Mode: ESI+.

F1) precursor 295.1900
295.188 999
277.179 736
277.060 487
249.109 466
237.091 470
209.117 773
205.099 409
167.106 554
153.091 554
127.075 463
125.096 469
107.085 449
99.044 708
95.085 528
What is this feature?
Ion formula C17H27O4+; adduct and structure open. (p = 1.00). RT = 4.0 min.
Peak formulas, by exact mass: 295.188: C17H27O4+ (precursor); 277.179: C17H25O3+ loss of H2O; 209.117: C12H17O3+ loss of C5H10O; 167.106: C10H15O2+; 153.091: C9H13O2+; 127.075: C7H11O2+; 125.096: C8H13O+; 107.085: C8H11+; 99.044: C5H7O2+; 95.085: C7H11+

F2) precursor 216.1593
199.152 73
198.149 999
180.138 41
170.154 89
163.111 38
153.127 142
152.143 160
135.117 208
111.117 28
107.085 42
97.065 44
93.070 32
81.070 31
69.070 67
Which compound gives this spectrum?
Ion C11H22NO3+, likely [M+H]+ of C11H21NO3; structure open. (p = 0.99). RT = 3.8 min.
Peak formulas, by exact mass: 198.149: C11H20NO2+ loss of H2O; 180.138: C11H18NO+ loss of 2 H2O; 170.154: C10H20NO+ loss of CH2O2; 153.127: C10H17O+ loss of CH5NO2; 152.143: C10H18N+ loss of CH2O2 + H2O; 135.117: C10H15+ loss of CH7NO3; 107.085: C8H11+; 97.065: C6H9O+; 69.070: C5H9+
Chance of each structure for C11H21NO3 [M+H]+: 11-amino-11-oxoundecanoic acid, NC(=O)CCCCCCCCCC(=O)O (in silico) 0.19; 11-amino-2-oxoundecanoic acid, NCCCCCCCCCC(=O)C(=O)O 0.03; other 0.78

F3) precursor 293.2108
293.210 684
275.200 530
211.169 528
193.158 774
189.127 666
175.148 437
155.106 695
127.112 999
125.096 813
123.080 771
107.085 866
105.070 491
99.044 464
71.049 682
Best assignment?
Ion formula C18H29O3+; adduct and structure open. (p = 1.00). RT = 4.2 min.
Peak formulas, by exact mass: 293.210: C18H29O3+ (precursor); 275.200: C18H27O2+ loss of H2O; 211.169: C13H23O2+ loss of C5H6O; 193.158: C13H21O+; 189.127: C13H17O+; 175.148: C13H19+; 155.106: C9H15O2+; 127.112: C8H15O+; 125.096: C8H13O+; 123.080: C8H11O+; 107.085: C8H11+; 105.070: C8H9+; 99.044: C5H7O2+; 71.049: C4H7O+

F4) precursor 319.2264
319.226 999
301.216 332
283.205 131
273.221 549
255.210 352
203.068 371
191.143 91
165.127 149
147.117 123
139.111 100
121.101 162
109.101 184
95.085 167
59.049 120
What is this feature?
Ion formula C20H31O3+; adduct and structure open. (p = 1.00). RT = 4.2 min.
Peak formulas, by exact mass: 319.226: C20H31O3+ (precursor); 301.216: C20H29O2+ loss of H2O; 283.205: C20H27O+ loss of 2 H2O; 273.221: C19H29O+ loss of CH2O2; 255.210: C19H27+ loss of CH2O2 + H2O; 191.143: C13H19O+; 165.127: C11H17O+; 147.117: C11H15+; 139.111: C9H15O+; 121.101: C9H13+; 109.101: C8H13+; 95.085: C7H11+; 59.049: C3H7O+

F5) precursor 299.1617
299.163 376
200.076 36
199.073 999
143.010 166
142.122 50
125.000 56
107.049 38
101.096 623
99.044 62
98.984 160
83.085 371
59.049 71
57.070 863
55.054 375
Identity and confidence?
Level 2: Bis(2-butoxyethyl) hydrogen phosphate | C12H27O6P | [M+H]+ | CCCCOCCOP(=O)(O)OCCOCCCC. RT = 4.0 min.
Peak formulas, by exact mass: 299.163: C12H28O6P+ (precursor); 199.073: C6H16O5P+ from *OP(=O)(O)OCCOCCCC; 143.010: C2H8O5P+; 101.096: C6H13O+ from *CCOCCCC; 98.984: H4O4P+; 83.085: C6H11+; 59.049: C3H7O+; 57.070: C4H9+ from *CCCC; 55.054: C4H7+

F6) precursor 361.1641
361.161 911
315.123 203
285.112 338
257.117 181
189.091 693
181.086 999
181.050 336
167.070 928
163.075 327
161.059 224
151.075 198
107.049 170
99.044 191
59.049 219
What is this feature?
No confident match or formula. RT = 3.8 min

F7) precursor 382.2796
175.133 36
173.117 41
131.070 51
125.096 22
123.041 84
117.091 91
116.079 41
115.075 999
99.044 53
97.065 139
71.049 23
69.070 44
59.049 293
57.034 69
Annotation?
Ion C18H40NO7+, likely [M+NH4]+ of C18H36O7; structure open. Likely class: Organooxygen compounds. (p = 0.95). RT = 4.2 min.
Peak formulas, by exact mass: 173.117: C9H17O3+; 131.070: C6H11O3+; 117.091: C6H13O2+; 115.075: C6H11O2+; 99.044: C5H7O2+; 97.065: C6H9O+; 69.070: C5H9+; 59.049: C3H7O+; 57.034: C3H5O+

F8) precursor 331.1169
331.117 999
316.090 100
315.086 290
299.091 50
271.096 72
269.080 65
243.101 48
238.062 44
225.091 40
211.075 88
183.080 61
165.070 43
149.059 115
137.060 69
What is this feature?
Ion C18H19O6+, likely [M+H]+ of C18H18O6; structure open. (p = 0.92). RT = 4.1 min.
Peak formulas, by exact mass: 331.117: C18H19O6+ (precursor); 315.086: C17H15O6+ loss of CH4; 299.091: C17H15O5+ loss of CH4O; 271.096: C16H15O4+ loss of C2H4O2; 269.080: C16H13O4+ loss of C2H6O2; 243.101: C15H15O3+ loss of C3H4O3; 238.062: C15H10O3+•; 225.091: C15H13O2+; 211.075: C14H11O2+; 183.080: C13H11O+; 165.070: C13H9+; 149.059: C9H9O2+; 137.060: C8H9O2+

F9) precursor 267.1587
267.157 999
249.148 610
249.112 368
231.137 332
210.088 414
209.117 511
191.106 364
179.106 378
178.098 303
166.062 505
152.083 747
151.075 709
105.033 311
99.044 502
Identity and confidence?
Unknown. RT = 3.8 min

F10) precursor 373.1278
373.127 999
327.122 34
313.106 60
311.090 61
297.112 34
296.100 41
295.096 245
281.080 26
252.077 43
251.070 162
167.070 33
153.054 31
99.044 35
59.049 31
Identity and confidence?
Ion formula C20H21O7+; adduct and structure open. (p = 0.98). RT = 4.0 min.
Peak formulas, by exact mass: 373.127: C20H21O7+ (precursor); 327.122: C19H19O5+ loss of CH2O2; 313.106: C18H17O5+ loss of C2H4O2; 311.090: C18H15O5+ loss of C2H6O2; 297.112: C18H17O4+ loss of C2H4O3; 295.096: C18H15O4+ loss of C2H6O3; 281.080: C17H13O4+ loss of C3H8O3; 251.070: C16H11O3+; 167.070: C9H11O3+; 153.054: C8H9O3+; 99.044: C5H7O2+; 59.049: C3H7O+

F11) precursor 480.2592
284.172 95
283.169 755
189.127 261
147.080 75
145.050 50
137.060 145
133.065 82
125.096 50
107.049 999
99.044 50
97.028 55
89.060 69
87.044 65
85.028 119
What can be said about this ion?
C25H34O8, [M+NH4]+: 2-[1,7-bis(4-hydroxyphenyl)heptan-3-yloxy]-6-(hydroxymethyl)oxane-3,4,5-triol or an isomer (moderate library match). c1cc(O)ccc1CCCCC(CCc1ccc(O)cc1)OC1OC(CO)C(O)C(O)C1O. Compound class: Phenylpropanoids and polyketides > Diarylheptanoids. RT = 4.1 min.
Peak formulas, by exact mass: 283.169: C19H23O2+; 189.127: C13H17O+; 147.080: C10H11O+; 145.050: C6H9O4+; 133.065: C9H9O+; 107.049: C7H7O+; 97.028: C5H5O2+; 85.028: C4H5O2+

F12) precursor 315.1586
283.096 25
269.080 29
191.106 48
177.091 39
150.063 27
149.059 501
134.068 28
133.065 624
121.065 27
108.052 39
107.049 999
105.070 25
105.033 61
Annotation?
C19H22O4, [M+H]+: Platyphyllonol or an isomer (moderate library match). O=C(CCc1ccc(O)cc1)CC(O)CCc1ccc(O)cc1 Could also be 1-(3,4-dihydroxyphenyl)-7-(4-hydroxyphenyl)heptan-3-one (O=C(CCCCc1ccc(O)cc1)CCc1ccc(O)c(O)c1). (Diarylheptanoids). RT = 4.1 min.
Peak formulas, by exact mass: 133.065: C9H9O+; 121.065: C8H9O+; 107.049: C7H7O+; 105.070: C8H9+

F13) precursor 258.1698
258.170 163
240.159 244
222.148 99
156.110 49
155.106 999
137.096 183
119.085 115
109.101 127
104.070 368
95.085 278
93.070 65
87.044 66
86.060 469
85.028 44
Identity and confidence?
Ion C13H24NO4+, likely [M+H]+ of C13H23NO4; structure open. (p = 0.89). RT = 3.9 min.
Peak formulas, by exact mass: 258.170: C13H24NO4+ (precursor); 240.159: C13H22NO3+ loss of H2O; 222.148: C13H20NO2+ loss of 2 H2O; 155.106: C9H15O2+; 137.096: C9H13O+; 119.085: C9H11+; 109.101: C8H13+; 104.070: C4H10NO2+; 95.085: C7H11+; 93.070: C7H9+; 87.044: C4H7O2+; 86.060: C4H8NO+; 85.028: C4H5O2+

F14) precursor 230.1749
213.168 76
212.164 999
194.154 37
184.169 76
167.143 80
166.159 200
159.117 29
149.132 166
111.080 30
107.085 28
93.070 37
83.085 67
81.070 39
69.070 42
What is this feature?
Ion C12H24NO3+, likely [M+H]+ of C12H23NO3; structure open. (p = 0.98). RT = 4.2 min.
Peak formulas, by exact mass: 212.164: C12H22NO2+ loss of H2O; 184.169: C11H22NO+ loss of CH2O2; 167.143: C11H19O+ loss of CH5NO2; 166.159: C11H20N+ loss of CH2O2 + H2O; 149.132: C11H17+ loss of CH7NO3; 83.085: C6H11+; 69.070: C5H9+
Chance of each structure for C12H23NO3 [M+H]+: 12-amino-12-oxododecanoic acid, NC(=O)CCCCCCCCCCC(=O)O (in silico) 0.21; other 0.79

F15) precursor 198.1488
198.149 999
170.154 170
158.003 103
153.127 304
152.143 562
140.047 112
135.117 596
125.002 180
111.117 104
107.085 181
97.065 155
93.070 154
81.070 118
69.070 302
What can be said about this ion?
Ion formula C11H20NO2+; adduct and structure open. (p = 0.98). RT = 3.8 min.
Peak formulas, by exact mass: 198.149: C11H20NO2+ (precursor); 170.154: C10H20NO+ loss of CO; 153.127: C10H17O+ loss of CH3NO; 152.143: C10H18N+ loss of CH2O2; 135.117: C10H15+ loss of CH5NO2; 111.117: C8H15+ loss of C3H5NO2; 107.085: C8H11+ loss of C3H9NO2; 97.065: C6H9O+; 93.070: C7H9+; 81.070: C6H9+; 69.070: C5H9+

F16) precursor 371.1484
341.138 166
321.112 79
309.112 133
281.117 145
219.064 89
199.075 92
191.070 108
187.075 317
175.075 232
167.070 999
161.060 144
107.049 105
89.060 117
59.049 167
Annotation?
Ion formula probably C21H23O6+. (p = 0.88). RT = 3.8 min.
Peak formulas, by exact mass: 341.138: C20H21O5+ loss of CH2O; 321.112: C20H17O4+ loss of CH6O2; 309.112: C19H17O4+ loss of C2H6O2; 281.117: C18H17O3+ loss of C3H6O3; 219.064: C12H11O4+; 199.075: C13H11O2+; 191.070: C11H11O3+; 187.075: C12H11O2+; 175.075: C11H11O2+; 167.070: C9H11O3+; 161.060: C10H9O2+; 107.049: C7H7O+; 59.049: C3H7O+

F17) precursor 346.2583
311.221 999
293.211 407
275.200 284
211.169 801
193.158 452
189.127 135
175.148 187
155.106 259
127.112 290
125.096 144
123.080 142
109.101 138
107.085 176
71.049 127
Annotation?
Ion C18H36NO5+, likely [M+NH4]+ of C18H32O5; structure open. (p = 0.92). RT = 4.2 min.
Peak formulas, by exact mass: 311.221: C18H31O4+ loss of H2O + NH3; 293.211: C18H29O3+ loss of 2 H2O + NH3; 275.200: C18H27O2+ loss of H9NO3; 211.169: C13H23O2+; 189.127: C13H17O+; 175.148: C13H19+; 155.106: C9H15O2+; 127.112: C8H15O+; 125.096: C8H13O+; 123.080: C8H11O+; 109.101: C8H13+; 107.085: C8H11+; 71.049: C4H7O+

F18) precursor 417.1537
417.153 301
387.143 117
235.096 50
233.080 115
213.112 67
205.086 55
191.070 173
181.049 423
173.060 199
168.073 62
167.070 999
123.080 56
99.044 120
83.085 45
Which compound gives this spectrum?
Ion formula C22H25O8+; adduct and structure open. (p = 0.98). RT = 4.2 min.
Peak formulas, by exact mass: 417.153: C22H25O8+ (precursor); 387.143: C21H23O7+ loss of CH2O; 235.096: C13H15O4+; 233.080: C13H13O4+; 213.112: C11H17O4+; 205.086: C12H13O3+; 191.070: C11H11O3+; 181.049: C9H9O4+; 173.060: C11H9O2+; 167.070: C9H11O3+; 123.080: C8H11O+; 99.044: C5H7O2+; 83.085: C6H11+

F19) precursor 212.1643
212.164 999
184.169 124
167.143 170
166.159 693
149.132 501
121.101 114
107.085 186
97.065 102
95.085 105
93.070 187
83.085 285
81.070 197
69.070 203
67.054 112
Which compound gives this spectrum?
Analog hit: Dodecanedioic acid | O=C(O)CCCCCCCCCCC(=O)O | [M+H-H2O]+ | delta -0.9840 | +HN -O. Ion formula C12H22NO2+. The link is tentative. May be an in-source fragment of F14. RT = 4.2 min.
Peak formulas, by exact mass: 212.164: C12H22NO2+ (precursor); 167.143: C11H19O+ loss of CH3NO; 166.159: C11H20N+ loss of CH2O2; 149.132: C11H17+ loss of CH5NO2; 121.101: C9H13+ loss of C3H9NO2; 107.085: C8H11+; 97.065: C6H9O+; 95.085: C7H11+; 93.070: C7H9+; 83.085: C6H11+; 81.070: C6H9+; 69.070: C5H9+; 67.054: C5H7+

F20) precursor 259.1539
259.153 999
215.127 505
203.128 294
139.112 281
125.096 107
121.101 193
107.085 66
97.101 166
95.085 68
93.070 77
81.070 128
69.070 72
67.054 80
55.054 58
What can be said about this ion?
Ion formula probably C13H23O5+. (p = 0.56). RT = 3.8 min.
Peak formulas, by exact mass: 259.153: C13H23O5+ (precursor); 215.127: C11H19O4+ loss of C2H4O; 203.128: C10H19O4+ loss of C3H4O; 139.112: C9H15O+; 125.096: C8H13O+; 121.101: C9H13+; 107.085: C8H11+; 97.101: C7H13+; 95.085: C7H11+; 93.070: C7H9+; 81.070: C6H9+; 69.070: C5H9+; 67.054: C5H7+; 55.054: C4H7+

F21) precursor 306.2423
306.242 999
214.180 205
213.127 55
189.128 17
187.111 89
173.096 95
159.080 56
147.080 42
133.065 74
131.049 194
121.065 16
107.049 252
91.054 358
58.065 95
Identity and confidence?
Ion C19H32NO2+, likely [M]+ of C19H32NO2; structure open. (p = 0.93). RT = 4.0 min.
Peak formulas, by exact mass: 306.242: C19H32NO2+ (precursor); 214.180: C12H24NO2+ loss of C7H8; 189.128: C13H17O+; 159.080: C11H11O+; 147.080: C10H11O+; 133.065: C9H9O+; 131.049: C9H7O+; 121.065: C8H9O+; 107.049: C7H7O+; 91.054: C7H7+; 58.065: C3H8N+
Chance of each structure for C19H32NO2 [M]+: C[N+](C)(CCCCCCCCCC(=O)O)Cc1ccccc1 (in silico) 0.14; other 0.86

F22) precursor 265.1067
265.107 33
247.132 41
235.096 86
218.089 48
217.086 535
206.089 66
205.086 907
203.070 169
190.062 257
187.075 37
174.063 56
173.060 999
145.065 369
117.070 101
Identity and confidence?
Ion formula C14H17O5+; adduct and structure open. (p = 1.00). RT = 4.1 min.
Peak formulas, by exact mass: 265.107: C14H17O5+ (precursor); 235.096: C13H15O4+ loss of CH2O; 217.086: C13H13O3+ loss of CH4O2; 205.086: C12H13O3+ loss of C2H4O2; 203.070: C12H11O3+ loss of C2H6O2; 190.062: C11H10O3+•; 173.060: C11H9O2+ loss of C3H8O3; 145.065: C10H9O+; 117.070: C9H9+

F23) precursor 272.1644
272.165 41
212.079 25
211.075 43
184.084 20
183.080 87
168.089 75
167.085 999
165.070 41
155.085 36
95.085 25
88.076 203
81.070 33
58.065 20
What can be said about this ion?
Formula C17H21NO2, ion [M+H]+. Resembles Diphenhydramine-N-oxide (C[N+](C)([O-])CCOC(c1ccccc1)c1ccccc1) but not peak for peak; possibly an isomer. RT = 4.2 min.
Peak formulas, by exact mass: 272.165: C17H22NO2+ (precursor); 167.085: C13H11+; 155.085: C12H11+; 88.076: C4H10NO+; 58.065: C3H8N+

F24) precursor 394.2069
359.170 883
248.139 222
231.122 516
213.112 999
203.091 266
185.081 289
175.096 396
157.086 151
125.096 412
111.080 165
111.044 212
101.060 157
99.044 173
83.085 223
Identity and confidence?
Ion C17H32NO9+, likely [M+NH4]+ of C17H28O9; structure open. (p = 0.97). RT = 3.9 min.
Peak formulas, by exact mass: 359.170: C17H27O8+ loss of H2O + NH3; 231.122: C11H19O5+; 213.112: C11H17O4+; 203.091: C9H15O5+; 185.081: C9H13O4+; 175.096: C8H15O4+; 157.086: C8H13O3+; 125.096: C8H13O+; 111.080: C7H11O+; 111.044: C6H7O2+; 101.060: C5H9O2+; 99.044: C5H7O2+; 83.085: C6H11+

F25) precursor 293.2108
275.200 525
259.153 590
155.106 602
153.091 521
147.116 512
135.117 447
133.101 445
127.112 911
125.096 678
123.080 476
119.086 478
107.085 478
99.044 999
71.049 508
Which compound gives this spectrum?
Ion formula C18H29O3+; adduct and structure open. (p = 1.00). RT = 3.8 min.
Peak formulas, by exact mass: 275.200: C18H27O2+ loss of H2O; 155.106: C9H15O2+; 153.091: C9H13O2+; 147.116: C11H15+; 135.117: C10H15+; 133.101: C10H13+; 127.112: C8H15O+; 125.096: C8H13O+; 123.080: C8H11O+; 119.086: C9H11+; 107.085: C8H11+; 99.044: C5H7O2+; 71.049: C4H7O+

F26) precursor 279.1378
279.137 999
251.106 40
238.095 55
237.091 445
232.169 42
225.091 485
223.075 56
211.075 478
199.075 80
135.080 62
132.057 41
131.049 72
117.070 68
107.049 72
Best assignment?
Ion formula C19H19O2+; adduct and structure open. (p = 0.99). RT = 3.8 min.
Peak formulas, by exact mass: 279.137: C19H19O2+ (precursor); 251.106: C17H15O2+ loss of C2H4; 237.091: C16H13O2+ loss of C3H6; 225.091: C15H13O2+ loss of C4H6; 223.075: C15H11O2+ loss of C4H8; 211.075: C14H11O2+ loss of C5H8; 199.075: C13H11O2+ loss of C6H8; 135.080: C9H11O+; 131.049: C9H7O+; 117.070: C9H9+; 107.049: C7H7O+

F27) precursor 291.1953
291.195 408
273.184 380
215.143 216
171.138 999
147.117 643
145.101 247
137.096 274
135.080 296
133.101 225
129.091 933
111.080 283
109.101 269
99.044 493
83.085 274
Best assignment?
Ion formula C18H27O3+; adduct and structure open. (p = 1.00). RT = 4.0 min.
Peak formulas, by exact mass: 291.195: C18H27O3+ (precursor); 273.184: C18H25O2+ loss of H2O; 215.143: C15H19O+ loss of C3H8O2; 171.138: C10H19O2+; 147.117: C11H15+; 145.101: C11H13+; 137.096: C9H13O+; 135.080: C9H11O+; 133.101: C10H13+; 129.091: C7H13O2+; 111.080: C7H11O+; 109.101: C8H13+; 99.044: C5H7O2+; 83.085: C6H11+

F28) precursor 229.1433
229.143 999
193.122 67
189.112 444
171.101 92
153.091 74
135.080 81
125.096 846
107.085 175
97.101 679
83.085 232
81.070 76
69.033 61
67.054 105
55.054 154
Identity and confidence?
Ion formula C12H21O4+; adduct and structure open. (p = 0.99). RT = 3.9 min.
Peak formulas, by exact mass: 229.143: C12H21O4+ (precursor); 193.122: C12H17O2+ loss of 2 H2O; 189.112: C9H17O4+ loss of C3H4; 171.101: C9H15O3+ loss of C3H6O; 153.091: C9H13O2+ loss of C3H8O2; 135.080: C9H11O+ loss of C3H10O3; 125.096: C8H13O+; 107.085: C8H11+; 97.101: C7H13+; 83.085: C6H11+; 81.070: C6H9+; 69.033: C4H5O+; 67.054: C5H7+; 55.054: C4H7+
Chance of each structure for C12H20O4 [M+H]+: 1,5-dioxacyclotetradecane-6,14-dione, O=C1CCCCCCCC(=O)OCCCO1 0.38; 2-methyl-1,4-dioxacyclotridecane-5,13-dione, CC1COC(=O)CCCCCCCC(=O)O1 0.12; other 0.50

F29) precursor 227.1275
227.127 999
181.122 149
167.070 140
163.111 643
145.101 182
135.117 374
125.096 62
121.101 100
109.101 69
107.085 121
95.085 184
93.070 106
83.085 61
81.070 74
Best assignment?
Ion formula C12H19O4+; adduct and structure open. Possibly formed in the source. (p = 1.00). RT = 4.1 min.
Peak formulas, by exact mass: 227.127: C12H19O4+ (precursor); 181.122: C11H17O2+ loss of CH2O2; 167.070: C9H11O3+ loss of C3H8O; 163.111: C11H15O+ loss of CH2O2 + H2O; 145.101: C11H13+ loss of CH6O4; 135.117: C10H15+ loss of C2H4O4; 125.096: C8H13O+; 121.101: C9H13+; 109.101: C8H13+; 107.085: C8H11+; 95.085: C7H11+; 93.070: C7H9+; 83.085: C6H11+; 81.070: C6H9+

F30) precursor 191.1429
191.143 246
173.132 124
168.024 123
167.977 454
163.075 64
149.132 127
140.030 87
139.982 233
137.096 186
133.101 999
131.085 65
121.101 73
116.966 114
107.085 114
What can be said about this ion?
Ion formula C13H19O+; adduct and structure open. (p = 1.00). RT = 4.0 min.
Peak formulas, by exact mass: 191.143: C13H19O+ (precursor); 173.132: C13H17+ loss of H2O; 149.132: C11H17+ loss of C2H2O; 137.096: C9H13O+ loss of C4H6; 133.101: C10H13+ loss of C3H6O; 131.085: C10H11+ loss of C3H8O; 121.101: C9H13+ loss of C4H6O; 107.085: C8H11+ loss of C5H8O

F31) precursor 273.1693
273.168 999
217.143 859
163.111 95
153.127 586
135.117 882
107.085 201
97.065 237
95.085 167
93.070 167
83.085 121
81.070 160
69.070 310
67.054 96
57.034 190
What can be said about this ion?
Ion C14H25O5+, likely [M+H]+ of C14H24O5; structure open. (p = 0.87). RT = 4.1 min.
Peak formulas, by exact mass: 273.168: C14H25O5+ (precursor); 217.143: C11H21O4+ loss of C3H4O; 163.111: C11H15O+; 153.127: C10H17O+; 135.117: C10H15+; 107.085: C8H11+; 97.065: C6H9O+; 95.085: C7H11+; 93.070: C7H9+; 83.085: C6H11+; 81.070: C6H9+; 69.070: C5H9+; 67.054: C5H7+; 57.034: C3H5O+

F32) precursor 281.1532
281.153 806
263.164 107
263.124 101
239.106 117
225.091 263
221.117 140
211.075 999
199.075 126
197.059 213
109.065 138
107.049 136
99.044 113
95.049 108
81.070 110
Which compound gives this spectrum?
Ion C19H21O2+, likely [M+H]+ of C19H20O2; structure open. (p = 0.96). RT = 4.1 min.
Peak formulas, by exact mass: 281.153: C19H21O2+ (precursor); 239.106: C16H15O2+ loss of C3H6; 225.091: C15H13O2+ loss of C4H8; 211.075: C14H11O2+ loss of C5H10; 199.075: C13H11O2+ loss of C6H10; 197.059: C13H9O2+ loss of C6H12; 109.065: C7H9O+; 107.049: C7H7O+; 99.044: C5H7O2+; 95.049: C6H7O+; 81.070: C6H9+
Chance of each structure for C19H20O2 [M+H]+: Oc1ccc2cc1Oc1ccc(cc1)CCCC=CCC2 0.37; CC1(C2CC2)c2cc(ccc2O)CCc2ccc(O)c1c2 0.04; other 0.59

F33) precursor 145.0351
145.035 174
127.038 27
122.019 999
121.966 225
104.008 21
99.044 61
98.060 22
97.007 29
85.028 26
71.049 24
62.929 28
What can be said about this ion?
No confident match or formula. RT = 3.9 min

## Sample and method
Source given for the study: built environment
Instrument: Q Exactive
Run details: surface location: garbage_can; method: C18 positive ESI Q Exactive Plus; material: metal surface swab; extract: 50% ethanol; setting: research building
Project: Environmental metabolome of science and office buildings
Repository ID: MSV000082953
